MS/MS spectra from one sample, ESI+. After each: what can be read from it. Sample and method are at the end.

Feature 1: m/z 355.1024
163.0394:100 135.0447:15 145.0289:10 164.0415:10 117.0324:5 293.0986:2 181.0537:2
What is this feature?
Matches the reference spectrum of Chlorogenic Acid. Formula C16H18O9, ion [M+H]+, structure O=C(C=Cc1ccc(O)c(O)c1)OC1CC(O)(C(=O)O)CC(O)C1O. Could also be Cryptochlorogenic acid (O=C(C=Cc1ccc(O)c(O)c1)OC1C(O)CC(O)(C(=O)O)CC1O). Retention time: 124 s.
Peak assignments: 135.0447 C8H7O2+ | 145.0289 C9H5O2+ | 163.0394 C9H7O3+

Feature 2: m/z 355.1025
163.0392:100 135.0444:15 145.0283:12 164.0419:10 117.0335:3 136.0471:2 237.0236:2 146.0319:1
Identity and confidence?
[M+H]+, C16H18O9, O=C(C=Cc1ccc(O)c(O)c1)OC1CC(O)(C(=O)O)CC(O)C1O, Chlorogenic Acid [level 2] Alternative with the same formula: Cryptochlorogenic acid (O=C(C=Cc1ccc(O)c(O)c1)OC1C(O)CC(O)(C(=O)O)CC1O). Retention time: 126 s.
Peak assignments: 117.0335 C8H5O+ | 135.0444 C8H7O2+ | 145.0283 C9H5O2+ | 163.0392 C9H7O3+

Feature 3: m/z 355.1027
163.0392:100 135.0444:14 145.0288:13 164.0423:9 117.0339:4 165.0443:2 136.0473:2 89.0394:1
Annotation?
Putatively Chlorogenic Acid (C16H18O9, [M+H]+): O=C(C=Cc1ccc(O)c(O)c1)OC1CC(O)(C(=O)O)CC(O)C1O Ambiguous: Cryptochlorogenic acid (O=C(C=Cc1ccc(O)c(O)c1)OC1C(O)CC(O)(C(=O)O)CC1O) fits too. Retention time: 131 s.
Peak assignments: 117.0339 C8H5O+ | 135.0444 C8H7O2+ | 145.0288 C9H5O2+ | 163.0392 C9H7O3+

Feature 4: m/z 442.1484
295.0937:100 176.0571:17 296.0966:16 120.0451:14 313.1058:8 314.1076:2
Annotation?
Level 2: folic acid | C19H19N7O6 | [M+H]+ | Nc1nc(=O)c2nc(CNc3ccc(C(=O)NC(CCC(=O)O)C(=O)O)cc3)cnc2[nH]1. Retention time: 167 s.
Peak assignments: 120.0451 C7H6NO+ | 176.0571 C7H6N5O+ (*Cc1cnc2[nH]c(N)nc(=O)c2n1)

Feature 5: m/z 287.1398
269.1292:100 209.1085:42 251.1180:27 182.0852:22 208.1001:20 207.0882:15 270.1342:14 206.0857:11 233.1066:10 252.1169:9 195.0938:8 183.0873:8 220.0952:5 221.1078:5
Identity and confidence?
C16H19N2O3+; most likely C16H18N2O3 as [M+H]+. No structure assigned. Likely class: Harmala alkaloids. Estimated probability 1.00. Retention time: 188 s.
Chance of each structure for C16H18N2O3 [M+H]+: 5-(9H-pyrido[3,4-b]indol-1-yl)pentane-1,2,5-triol, OCC(O)CCC(O)c1nccc2c1[nH]c1ccccc12 (in silico) (7%) | CC(C(O)CO)C(O)c1nccc2c1[nH]c1ccccc12 (in silico) (5%) | OCC(O)C(O)CCc1nccc2c1[nH]c1ccccc12 (in silico) (3%) | not listed (85%)
Peak assignments: 207.0882 C11H13NO3+• | 208.1001 C14H12N2+• | 209.1085 C14H13N2+ (loss of C2H6O3) | 221.1078 C15H13N2+ (loss of CH6O3) | 233.1066 C16H13N2+ (loss of 3 H2O) | 251.1180 C16H15N2O+ (loss of 2 H2O) | 269.1292 C16H17N2O2+ (loss of H2O)

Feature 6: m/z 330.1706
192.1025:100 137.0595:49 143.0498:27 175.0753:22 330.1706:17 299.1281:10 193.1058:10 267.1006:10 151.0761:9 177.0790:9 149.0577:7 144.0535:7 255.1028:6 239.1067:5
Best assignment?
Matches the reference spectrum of Reticuline. Formula C19H23NO4, ion [M+H]+, structure c1c2c(cc(O)c1OC)C(Cc1ccc(OC)c(O)c1)N(C)CC2. Retention time: 207 s.
Peak assignments: 137.0595 C8H9O2+ (*Cc1ccc(OC)c(O)c1) | 143.0498 C10H7O+ | 151.0761 C9H11O2+ | 175.0753 C11H11O2+ | 192.1025 C11H14NO2+ (*C1c2cc(O)c(OC)cc2CCN1C) | 239.1067 C16H15O2+ (loss of C3H9NO2) | 255.1028 C16H15O3+ (loss of C3H9NO) | 299.1281 C18H19O4+ (loss of CH5N) | 330.1706 precursor

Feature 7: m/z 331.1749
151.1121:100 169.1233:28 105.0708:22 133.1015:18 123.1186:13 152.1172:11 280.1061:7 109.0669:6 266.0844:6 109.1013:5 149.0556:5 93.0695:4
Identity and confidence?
C16H27O7+; most likely C16H26O7 as [M+H]+. No structure assigned. Estimated probability 0.92. Retention time: 216 s.
Chance of each structure for C16H26O7 [M+H]+: Schizonepetoside D, C=C(COC1OC(CO)C(O)C(O)C1O)C1CCC(C)CC1=O (10%) | Picrocrocin, CC1=C(C=O)C(C)(C)CC(OC2OC(CO)C(O)C(O)C2O)C1 (5%) | not listed (85%)
Peak assignments: 93.0695 C7H9+ | 105.0708 C8H9+ | 109.1013 C8H13+ | 133.1015 C10H13+ | 151.1121 C10H15O+ | 169.1233 C10H17O2+

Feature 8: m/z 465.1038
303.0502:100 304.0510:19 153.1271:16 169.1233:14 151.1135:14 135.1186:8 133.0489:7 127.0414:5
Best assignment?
Ion formula C21H21O12+; adduct and structure open. Likely class: Flavonoids. Estimated probability 1.00. Retention time: 218 s.
Peak assignments: 133.0489 C5H9O4+ | 303.0502 C15H11O7+

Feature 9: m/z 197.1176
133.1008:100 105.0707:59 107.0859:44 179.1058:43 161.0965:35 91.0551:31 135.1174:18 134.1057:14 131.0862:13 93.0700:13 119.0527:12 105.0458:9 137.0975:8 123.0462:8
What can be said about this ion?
Level 2: Loliolide | C11H16O3 | [M+H]+ | CC1(C)CC(O)CC2(C)OC(=O)C=C12. Retention time: 220 s.
Peak assignments: 91.0551 C7H7+ | 93.0700 C7H9+ | 105.0707 C8H9+ (loss of C3H8O3) | 107.0859 C8H11+ (loss of C3H6O3) | 131.0862 C10H11+ (loss of CH6O3) | 133.1008 C10H13+ (loss of CH2O2 + H2O) | 135.1174 C10H15+ (loss of CH2O3) | 161.0965 C11H13O+ (loss of 2 H2O)

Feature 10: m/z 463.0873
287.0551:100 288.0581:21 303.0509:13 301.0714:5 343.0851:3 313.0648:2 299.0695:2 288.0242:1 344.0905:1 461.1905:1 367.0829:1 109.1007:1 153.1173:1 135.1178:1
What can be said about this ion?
Ion formula C21H19O12+; adduct and structure open. Estimated probability 0.99. Retention time: 233 s.
Chance of each structure: O=C(O)C1OC(Oc2cc3c(O)cc(O)cc3[o+]c2-c2ccc(O)c(O)c2)C(O)C(O)C1O as [M]+ (10%) | O=C(O)C1OC(Oc2cc(O)c3cc(O)c(-c4ccc(O)c(O)c4)[o+]c3c2)C(O)C(O)C1O as [M]+ (5%) | Luteolin 7-glucuronide, O=C(O)C1OC(Oc2cc(O)c3c(=O)cc(-c4ccc(O)c(O)c4)oc3c2)C(O)C(O)C1O as [M+H]+ (4%) | not listed (81%)
Peak assignments: 287.0551 C15H11O6+ | 301.0714 C16H13O6+ | 303.0509 C15H11O7+

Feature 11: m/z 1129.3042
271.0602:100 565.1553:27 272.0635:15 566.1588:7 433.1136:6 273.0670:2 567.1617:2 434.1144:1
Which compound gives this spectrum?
Ion formula C52H57O28+; adduct and structure open. Estimated probability 0.99. Retention time: 242 s.
Chance of each structure for C26H28O14 [2M+H]+: Apiin, O=c1cc(-c2ccc(O)cc2)oc2cc(OC3OC(CO)C(O)C(O)C3OC3OCC(O)(CO)C3O)cc(O)c12 (17%) | not listed (83%)
Peak assignments: 271.0602 C15H11O5+ | 433.1136 C21H21O10+

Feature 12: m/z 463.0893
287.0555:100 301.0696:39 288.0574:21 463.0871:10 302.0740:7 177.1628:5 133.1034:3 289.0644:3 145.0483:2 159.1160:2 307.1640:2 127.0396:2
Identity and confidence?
Ion formula C21H19O12+; adduct and structure open. Estimated probability 0.99. Retention time: 254 s.
Chance of each structure: O=C(O)C1OC(Oc2cc3c(O)cc(O)cc3[o+]c2-c2ccc(O)c(O)c2)C(O)C(O)C1O as [M]+ (10%) | O=C(O)C1OC(Oc2cc(O)c3cc(O)c(-c4ccc(O)c(O)c4)[o+]c3c2)C(O)C(O)C1O as [M]+ (5%) | Luteolin 7-glucuronide, O=C(O)C1OC(Oc2cc(O)c3c(=O)cc(-c4ccc(O)c(O)c4)oc3c2)C(O)C(O)C1O as [M+H]+ (4%) | not listed (81%)
Peak assignments: 287.0555 C15H11O6+ | 463.0871 precursor

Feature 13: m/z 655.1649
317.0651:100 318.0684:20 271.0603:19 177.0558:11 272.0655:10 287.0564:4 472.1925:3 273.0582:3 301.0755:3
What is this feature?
C32H31O15+; most likely C32H30O15 as [M+H]+. No structure assigned. Estimated probability 0.94. Retention time: 270 s.
Peak assignments: 177.0558 C10H9O3+ | 271.0603 C15H11O5+ | 287.0564 C15H11O6+ | 317.0651 C16H13O7+

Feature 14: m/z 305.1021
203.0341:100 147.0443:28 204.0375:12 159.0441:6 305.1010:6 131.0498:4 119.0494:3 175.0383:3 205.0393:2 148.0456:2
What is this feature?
[M+H]+ of Oxypeucedanin (C16H16O6); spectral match. CC(C)(O)C(O)COc1c2ccoc2cc2oc(=O)ccc12. Retention time: 273 s.
Peak assignments: 119.0494 C8H7O+ | 131.0498 C9H7O+ | 147.0443 C9H7O2+ | 159.0441 C10H7O2+ | 175.0383 C10H7O3+ | 203.0341 C11H7O4+ (*Oc1c2ccoc2cc2oc(=O)ccc12) | 305.1010 precursor

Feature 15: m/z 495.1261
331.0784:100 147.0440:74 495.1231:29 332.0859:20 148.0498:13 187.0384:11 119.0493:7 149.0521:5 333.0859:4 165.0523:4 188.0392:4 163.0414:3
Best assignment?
Ion formula C24H24NaO10+; adduct and structure open. Estimated probability 0.99. Retention time: 280 s.
Peak assignments: 119.0493 C8H7O+ | 147.0440 C9H7O2+ | 187.0384 C11H7O3+ | 331.0784 C15H16NaO7+ | 332.0859 C15H17NaO7+• | 495.1231 precursor

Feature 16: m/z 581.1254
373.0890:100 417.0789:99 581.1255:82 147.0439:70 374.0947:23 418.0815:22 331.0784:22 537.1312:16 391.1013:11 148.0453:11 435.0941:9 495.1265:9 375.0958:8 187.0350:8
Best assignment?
C27H26NaO13+; most likely C27H26O13 as [M+Na]+. No structure assigned. Estimated probability 0.99. Retention time: 285 s.
Chance of each structure for C27H26O13 [M+Na]+: O=C(O)CC(=O)OCC1OC(OC(=O)C=Cc2ccc(O)cc2)C(O)C(OC(=O)C=Cc2ccc(O)cc2)C1O (in silico) (9%) | O=C(O)CC(=O)OCC1OC(OC(=O)C=Cc2ccc(O)cc2)C(OC(=O)C=Cc2ccc(O)cc2)C(O)C1O (in silico) (6%) | O=C(O)CC(=O)OCC1OC(OC(=O)C=Cc2ccc(O)cc2)C(O)C(O)C1OC(=O)C=Cc1ccc(O)cc1 (in silico) (3%) | not listed (82%)
Peak assignments: 147.0439 C9H7O2+ | 331.0784 C15H16NaO7+ | 373.0890 C17H18NaO8+ | 417.0789 C18H18NaO10+ | 435.0941 C20H19O11+ | 495.1265 C24H24NaO10+ (loss of C3H2O3) | 581.1255 precursor

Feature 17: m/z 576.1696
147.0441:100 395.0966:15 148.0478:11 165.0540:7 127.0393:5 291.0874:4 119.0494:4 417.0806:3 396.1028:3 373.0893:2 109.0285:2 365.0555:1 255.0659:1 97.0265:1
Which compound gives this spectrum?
C27H30NO13+; most likely C27H26O13 as [M+NH4]+. No structure assigned. Estimated probability 0.99. Retention time: 285 s.
Chance of each structure for C27H26O13 [M+NH4]+: O=C(O)CC(=O)OCC1OC(OC(=O)C=Cc2ccc(O)cc2)C(O)C(OC(=O)C=Cc2ccc(O)cc2)C1O (in silico) (13%) | O=C(O)CC(=O)OCC1OC(OC(=O)C=Cc2ccc(O)cc2)C(OC(=O)C=Cc2ccc(O)cc2)C(O)C1O (in silico) (4%) | not listed (83%)
Peak assignments: 127.0393 C6H7O3+ | 147.0441 C9H7O2+ | 165.0540 C9H9O3+ | 291.0874 C15H15O6+ | 395.0966 C18H19O10+

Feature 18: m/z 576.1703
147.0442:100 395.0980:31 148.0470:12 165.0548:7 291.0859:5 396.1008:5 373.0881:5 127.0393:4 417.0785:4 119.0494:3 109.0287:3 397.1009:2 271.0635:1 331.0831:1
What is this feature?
C27H30NO13+; most likely C27H26O13 as [M+NH4]+. No structure assigned. Estimated probability 0.99. Retention time: 287 s.
Chance of each structure for C27H26O13 [M+NH4]+: O=C(O)CC(=O)OCC1OC(OC(=O)C=Cc2ccc(O)cc2)C(O)C(OC(=O)C=Cc2ccc(O)cc2)C1O (in silico) (13%) | O=C(O)CC(=O)OCC1OC(OC(=O)C=Cc2ccc(O)cc2)C(OC(=O)C=Cc2ccc(O)cc2)C(O)C1O (in silico) (4%) | not listed (83%)
Peak assignments: 127.0393 C6H7O3+ | 147.0442 C9H7O2+ | 165.0548 C9H9O3+ | 291.0859 C15H15O6+ | 395.0980 C18H19O10+

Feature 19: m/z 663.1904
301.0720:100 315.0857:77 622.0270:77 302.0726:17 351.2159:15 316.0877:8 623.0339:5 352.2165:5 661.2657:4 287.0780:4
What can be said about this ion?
Not annotated. Retention time: 298 s.

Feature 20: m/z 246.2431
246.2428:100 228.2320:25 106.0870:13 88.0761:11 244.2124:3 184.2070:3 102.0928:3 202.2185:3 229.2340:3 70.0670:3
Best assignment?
Ion formula C14H32NO2+; adduct and structure open. Estimated probability 1.00. Retention time: 302 s.
Peak assignments: 184.2070 C12H26N+ (loss of C2H6O2) | 228.2320 C14H30NO+ (loss of H2O) | 246.2428 precursor

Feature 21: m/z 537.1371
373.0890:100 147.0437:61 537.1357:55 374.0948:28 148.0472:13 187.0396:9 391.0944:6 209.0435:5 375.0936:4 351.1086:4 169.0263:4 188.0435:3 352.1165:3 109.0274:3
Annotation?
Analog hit: [(4E)-7-acetyloxy-6-hydroxy-2-methyl-10-oxo-2,3,6,7,8,9-hexahydrooxecin-3-yl] (E)-but-2-enoate | O=C(C=Cc1ccc(O)cc1)OCC1OC(OC(=O)C=Cc2ccc(O)cc2)C(O)C(O)C1O | [M+Na]+ | delta +42.0106 | +C2H2O. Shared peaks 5, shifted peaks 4. Formula C26H26O11, [M+Na]+. Treat the relationship as a lead only. Retention time: 307 s.
Peak assignments: 147.0437 C9H7O2+ | 169.0263 C9H6NaO2+ | 187.0396 C11H7O3+ | 373.0890 C17H18NaO8+ | 537.1357 precursor

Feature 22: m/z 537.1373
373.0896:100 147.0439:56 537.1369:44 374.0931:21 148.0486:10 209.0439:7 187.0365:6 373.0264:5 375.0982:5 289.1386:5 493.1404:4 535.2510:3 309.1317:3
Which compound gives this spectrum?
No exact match. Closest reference: 2-({6-O-[(2E)-3-(4-Hydroxyphenyl)-2-propenoyl]-beta-D-glucopyranosyl}oxy)-3-phenylacrylic acid, O=C(C=Cc1ccc(O)cc1)OCC1OC(OC(=Cc2ccccc2)C(=O)O)C(O)C(O)C1O ([M+Na]+ 495.1262), shifted by +42.0106 (+C2H2O). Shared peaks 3, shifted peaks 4. Ion C26H26NaO11+, neutral C26H26O11. The scaffold is a hypothesis. Retention time: 309 s.
Peak assignments: 147.0439 C9H7O2+ | 187.0365 C9H8NaO3+ | 373.0896 C17H18NaO8+ | 537.1369 precursor

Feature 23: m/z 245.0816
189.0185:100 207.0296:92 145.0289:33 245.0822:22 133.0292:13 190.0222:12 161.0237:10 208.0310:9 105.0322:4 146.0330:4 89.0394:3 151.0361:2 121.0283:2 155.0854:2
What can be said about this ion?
C14H13O4+; most likely C14H12O4 as [M+H]+. No structure assigned. Likely class: Coumarins and derivatives. Estimated probability 0.99. Retention time: 309 s.
Chance of each structure for C14H12O4 [M+H]+: 2,2-dimethyl-3H-pyrano[2,3-f]chromene-4,8-dione, CC1(C)CC(=O)c2ccc3oc(=O)ccc3c2O1 (11%) | Graveolone, CC1(C)CC(=O)c2cc3ccc(=O)oc3cc2O1 (5%) | CC1(C)CC(=O)c2c(ccc3ccc(=O)oc23)O1 (in silico) (5%) | not listed (79%)
Peak assignments: 133.0292 C8H5O2+ | 145.0289 C9H5O2+ | 161.0237 C9H5O3+ (loss of C5H8O) | 245.0822 precursor

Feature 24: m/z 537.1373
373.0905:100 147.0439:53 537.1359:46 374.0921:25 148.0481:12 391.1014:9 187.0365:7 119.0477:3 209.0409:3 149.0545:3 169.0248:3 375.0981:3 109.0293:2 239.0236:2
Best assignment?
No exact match. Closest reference: 2-({6-O-[(2E)-3-(4-Hydroxyphenyl)-2-propenoyl]-beta-D-glucopyranosyl}oxy)-3-phenylacrylic acid, O=C(C=Cc1ccc(O)cc1)OCC1OC(OC(=Cc2ccccc2)C(=O)O)C(O)C(O)C1O ([M+Na]+ 495.1262), shifted by +42.0106 (+C2H2O). (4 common, 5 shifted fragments) Formula C26H26O11, [M+Na]+. Treat the relationship as a lead only. Retention time: 311 s.
Peak assignments: 119.0477 C6H8NaO+ | 147.0439 C9H7O2+ | 187.0365 C9H8NaO3+ | 373.0905 C17H18NaO8+ | 537.1359 precursor

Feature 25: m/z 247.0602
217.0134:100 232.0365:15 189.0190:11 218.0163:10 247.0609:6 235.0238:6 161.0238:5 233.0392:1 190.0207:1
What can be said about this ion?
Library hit: Isopimpinellin; C13H10O5; [M+H]+; COc1c2ccoc2c(OC)c2oc(=O)ccc12. Retention time: 314 s.
Peak assignments: 161.0238 C9H5O3+ (loss of C4H6O2) | 232.0365 C12H8O5+• | 247.0609 precursor

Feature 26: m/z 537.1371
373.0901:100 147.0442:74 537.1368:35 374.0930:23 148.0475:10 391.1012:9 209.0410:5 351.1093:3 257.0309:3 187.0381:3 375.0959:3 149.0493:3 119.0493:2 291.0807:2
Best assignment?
Level 3: related to the [M+Na]+ ion of 2-({6-O-[(2E)-3-(4-Hydroxyphenyl)-2-propenoyl]-beta-D-glucopyranosyl}oxy)-3-phenylacrylic acid, O=C(C=Cc1ccc(O)cc1)OCC1OC(OC(=Cc2ccccc2)C(=O)O)C(O)C(O)C1O, with +C2H2O (+42.0106 Da). 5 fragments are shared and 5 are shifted. That gives C26H26O11 ([M+Na]+). The scaffold is a hypothesis. Retention time: 315 s.
Peak assignments: 119.0493 C8H7O+ | 147.0442 C9H7O2+ | 373.0901 C17H18NaO8+ | 391.1012 C17H20NaO9+ | 537.1368 precursor

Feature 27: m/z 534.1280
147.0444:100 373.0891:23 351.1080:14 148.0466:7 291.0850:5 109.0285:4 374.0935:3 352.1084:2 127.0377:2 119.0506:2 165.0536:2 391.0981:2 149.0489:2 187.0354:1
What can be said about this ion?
Not annotated. Retention time: 315 s.

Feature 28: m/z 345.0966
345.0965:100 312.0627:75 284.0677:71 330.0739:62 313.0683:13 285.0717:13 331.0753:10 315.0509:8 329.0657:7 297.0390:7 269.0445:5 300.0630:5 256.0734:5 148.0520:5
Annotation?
C18H17O7+; most likely C18H16O7 as [M+H]+. No structure assigned. Likely class: Flavonoids. Estimated probability 1.00. Retention time: 330 s.
Chance of each structure for C18H16O7 [M+H]+: Cirsilineol, COc1cc(-c2cc(=O)c3c(O)c(OC)c(OC)cc3o2)ccc1O (50%) | Eupatorin, COc1ccc(-c2cc(=O)c3c(O)c(OC)c(OC)cc3o2)cc1O (31%) | not listed (19%)
Peak assignments: 269.0445 C15H9O5+ (loss of C3H8O2) | 284.0677 C16H12O5+• | 297.0390 C16H9O6+ (loss of C2H8O) | 312.0627 C17H12O6+• | 315.0509 C16H11O7+ (loss of C2H6) | 329.0657 C17H13O7+ (loss of CH4) | 330.0739 C17H14O7+• | 345.0965 precursor

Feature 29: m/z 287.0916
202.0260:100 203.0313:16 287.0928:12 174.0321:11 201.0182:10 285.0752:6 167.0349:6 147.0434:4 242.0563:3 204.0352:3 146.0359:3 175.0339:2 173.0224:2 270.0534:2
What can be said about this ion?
C16H15O5+; most likely C16H14O5 as [M+H]+. No structure assigned. Estimated probability 0.99. Retention time: 344 s.
Chance of each structure for C16H14O5 [M+H]+: Isooxypeucedanin, CC(C)C(=O)COc1c2ccoc2cc2oc(=O)ccc12 (20%) | not listed (80%)
Peak assignments: 147.0434 C9H7O2+ | 167.0349 C8H7O4+ | 174.0321 C10H6O3+• | 202.0260 C11H6O4+• | 287.0928 precursor

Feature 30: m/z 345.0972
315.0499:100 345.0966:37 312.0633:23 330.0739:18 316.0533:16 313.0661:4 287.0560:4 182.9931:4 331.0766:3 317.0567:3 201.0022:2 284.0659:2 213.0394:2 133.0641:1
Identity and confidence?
[M+H]+, C18H16O7, COc1ccc(-c2cc(=O)c3c(O)c(OC)c(O)c(OC)c3o2)cc1, Nevadensin [level 2]. Retention time: 346 s.
Peak assignments: 133.0641 C9H9O+ | 201.0022 C7H5O7+ | 213.0394 C9H9O6+ | 287.0560 C15H11O6+ (loss of C3H6O) | 312.0633 C17H12O6+• | 315.0499 C16H11O7+ (loss of C2H6) | 330.0739 C17H14O7+• | 345.0966 precursor

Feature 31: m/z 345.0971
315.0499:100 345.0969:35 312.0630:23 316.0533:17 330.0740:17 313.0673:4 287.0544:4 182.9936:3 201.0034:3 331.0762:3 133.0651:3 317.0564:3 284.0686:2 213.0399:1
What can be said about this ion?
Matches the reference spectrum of Nevadensin. Formula C18H16O7, ion [M+H]+, structure c1(OC)ccc(-c2cc(=O)c3c(O)c(OC)c(O)c(OC)c3o2)cc1. Retention time: 347 s.
Peak assignments: 133.0651 C9H9O+ | 201.0034 C7H5O7+ | 213.0399 C9H9O6+ | 287.0544 C15H11O6+ (loss of C3H6O) | 312.0630 C17H12O6+• | 315.0499 C16H11O7+ (loss of C2H6) | 330.0740 C17H14O7+• | 345.0969 precursor

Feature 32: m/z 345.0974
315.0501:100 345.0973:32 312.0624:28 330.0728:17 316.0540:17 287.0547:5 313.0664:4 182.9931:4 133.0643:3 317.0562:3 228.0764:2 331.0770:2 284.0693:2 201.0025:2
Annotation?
[M+H]+, C18H16O7, COc1ccc(-c2cc(=O)c3c(O)c(OC)c(O)c(OC)c3o2)cc1, Nevadensin [level 2]. Retention time: 348 s.
Peak assignments: 133.0643 C9H9O+ | 201.0025 C7H5O7+ | 287.0547 C15H11O6+ (loss of C3H6O) | 312.0624 C17H12O6+• | 315.0501 C16H11O7+ (loss of C2H6) | 330.0728 C17H14O7+• | 345.0973 precursor

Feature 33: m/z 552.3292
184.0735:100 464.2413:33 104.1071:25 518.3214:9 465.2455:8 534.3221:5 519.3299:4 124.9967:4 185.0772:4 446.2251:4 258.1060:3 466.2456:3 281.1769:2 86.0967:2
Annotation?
C26H51NO9P+; most likely C26H50NO9P as [M+H]+. No structure assigned. Likely class: Glycerophospholipids. Estimated probability 0.98. Retention time: 354 s.
Peak assignments: 104.1071 C5H14NO+ | 184.0735 C5H15NO4P+ | 464.2413 C21H39NO8P+ (loss of C5H12O)

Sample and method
Source given for the study: food metagenome
Instrument: maXis
Preparation in this study: Standard ethanol extraction; C18 reversed-phase UHPLC on a Bruker maXis Impact, positive-mode LC-MS/MS.
Method: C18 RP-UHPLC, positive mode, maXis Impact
Extract: ethanol
Title: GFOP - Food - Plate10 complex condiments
